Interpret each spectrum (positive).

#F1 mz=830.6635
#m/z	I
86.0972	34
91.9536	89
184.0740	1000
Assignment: PC 39:1, C47H92NO8P, [M+H]+; phosphatidylcholine by its class-specific fragments. Retention 959 s. Energy setting: 27.5.

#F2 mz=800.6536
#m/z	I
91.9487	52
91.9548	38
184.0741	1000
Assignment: [M+H]+ of PC O-38:2, C46H90NO7P (rule-based lipid annotation). Retention 959 s. Energy setting: 27.5.

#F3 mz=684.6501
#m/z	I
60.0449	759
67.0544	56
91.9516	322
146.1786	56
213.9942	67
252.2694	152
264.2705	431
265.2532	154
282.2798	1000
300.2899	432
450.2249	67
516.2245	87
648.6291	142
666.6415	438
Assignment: Peaks explained: 282.2798 C18H36NO+, 60.0449 C2H6NO+. Ion C42H86NO5+, likely [M+H]+ of C42H85NO5; structure open. Likely class: Sphingolipids. (p = 0.96). Retention 961 s. Energy setting: 27.5.

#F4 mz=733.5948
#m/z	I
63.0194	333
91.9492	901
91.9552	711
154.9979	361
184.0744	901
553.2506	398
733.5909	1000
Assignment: No annotation. Retention 962 s. Energy setting: 27.5.

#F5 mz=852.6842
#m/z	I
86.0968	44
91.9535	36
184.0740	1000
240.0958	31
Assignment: Assigned ions: 184.0740 C5H15NO4P+, 86.0968 C5H12N+. Level 3: PC O-42:4 | C50H94NO7P | [M+H]+. Retention 967 s. Energy setting: 27.5.

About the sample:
Mass spectrometer: Thermo Q Exactive Orbitrap
Sample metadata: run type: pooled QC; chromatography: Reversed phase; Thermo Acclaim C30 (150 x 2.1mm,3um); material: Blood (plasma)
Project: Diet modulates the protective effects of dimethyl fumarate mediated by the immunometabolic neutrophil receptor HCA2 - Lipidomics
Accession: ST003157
